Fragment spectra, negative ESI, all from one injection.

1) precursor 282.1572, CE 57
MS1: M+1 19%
282.1569: 999 (precursor)
145.0976: 491 (C6H13N2O2-)
110.0719: 269 (C5H8N3-)
81.0453: 177 (C4H5N2-)
93.0457: 166 (C5H5N2-)
81.0402: 148
184.1070: 141 (C8H14N3O2-)
169.2204: 136
231.8632: 127
83.0387: 122
Result: Ion C12H20N5O3-, likely [M-H]- of C12H21N5O3; structure open. Likely class: Carboxylic acids and derivatives. Confidence 0.93. RT 186 s.
Structure candidates for C12H21N5O3 [M-H]-, most likely first: 0.18 Histidinyl-Lysine, NCCCCC(NC(=O)C(N)Cc1c[nH]cn1)C(=O)O; 0.07 lysylhistidine, NCCCCC(N)C(=O)NC(Cc1cnc[nH]1)C(=O)O; 0.04 NC(CCCCNC(=O)C(N)Cc1cnc[nH]1)C(=O)O (in silico); 0.71 other

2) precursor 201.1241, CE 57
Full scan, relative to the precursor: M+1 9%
201.1241: 999 (precursor)
157.1340: 356 (C8H17N2O-)
130.0867: 167 (C6H12NO2-)
88.0395: 141 (C3H6NO2-)
87.0554: 71 (C3H7N2O-)
140.1076: 44 (C8H14NO-)
72.0445: 36 (C3H6NO-)
127.0504: 29 (C5H7N2O2-)
139.0870: 25 (C7H11N2O-)
145.0609: 20 (C5H9N2O3-)
86.0236: 18 (C3H4NO2-)
129.1030: 18 (C6H13N2O-)
Result: Ion formula C9H17N2O3-; adduct and structure open. Likely class: Carboxylic acids and derivatives. Confidence 0.99. RT 149 s.

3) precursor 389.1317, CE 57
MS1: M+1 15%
371.1209: 999 (C14H19N4O8-)
389.1298: 503 (precursor)
354.0946: 361
128.0347: 307 (C5H6NO3-)
146.0455: 290 (C5H8NO4-)
102.0549: 270 (C4H8NO2-)
242.0783: 230
113.0350: 170 (C4H5N2O2-)
96.0082: 165 (C4H2NO2-)
127.0506: 125 (C5H7N2O2-)
51.0460: 94
292.1593: 93
113.9122: 91
59.0348: 86
Result: Ion formula C14H21N4O9-; adduct and structure open. Likely class: Polypeptides. Confidence 0.93. RT 179 s.

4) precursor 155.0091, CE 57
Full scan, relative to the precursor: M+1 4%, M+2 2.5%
111.0191: 999 (C4H3N2O2-)
Result: Ion C5H3N2O4-, likely [M-H]- of C5H4N2O4; structure open. Confidence 0.98. RT 147 s.
Structure candidates for C5H4N2O4 [M-H]-, most likely first: 0.16 Orotic acid, O=C(O)c1cc(O)nc(O)n1; 0.84 other

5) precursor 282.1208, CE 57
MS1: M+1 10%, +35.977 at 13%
282.1204: 999 (precursor)
127.0506: 549 (C5H7N2O2-)
145.0611: 277 (C5H9N2O3-)
81.0447: 216 (C4H5N2-)
264.1106: 175
84.0443: 139 (C4H6NO-)
93.0447: 115 (C5H5N2-)
153.1456: 105
Result: Ion C11H16N5O4-, likely [M-H]- of C11H17N5O4; structure open. Likely class: Carboxylic acids and derivatives. Confidence 0.96. RT 180 s.
Structure candidates for C11H17N5O4 [M-H]-, most likely first: 0.48 Histidylglutamine, NC(=O)CCC(NC(=O)C(N)Cc1c[nH]cn1)C(=O)O; 0.52 other

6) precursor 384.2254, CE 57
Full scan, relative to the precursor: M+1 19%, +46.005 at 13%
384.2253: 999 (precursor)
185.0929: 546 (C8H13N2O3-)
88.0394: 185 (C3H6NO2-)
247.8430: 92
139.8926: 86
141.1024: 82 (C7H13N2O-)
136.8963: 80
87.9445: 74
195.8678: 70
Result: Ion C17H30N5O5-, likely [M-H]- of C17H31N5O5; structure open. Likely class: Polypeptides. Confidence 0.92. RT 178 s.
Structure candidates for C17H31N5O5 [M-H]-, most likely first: 0.11 CC(NC(=O)C1CCCN1C(=O)C(C)NC(=O)C(N)CCCCN)C(=O)O (in silico); 0.04 CC(N)C(=O)NC(CCCCN)C(=O)N1CCCC1C(=O)NC(C)C(=O)O (in silico); 0.85 other

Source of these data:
Acquired on: Thermo Q Exactive HF hybrid Orbitrap
Medium: Brain Heart Infusion
Material: bacterial growth medium
Dose: 20 µM
Run type: medium control
Treatment: Diazepam
Title: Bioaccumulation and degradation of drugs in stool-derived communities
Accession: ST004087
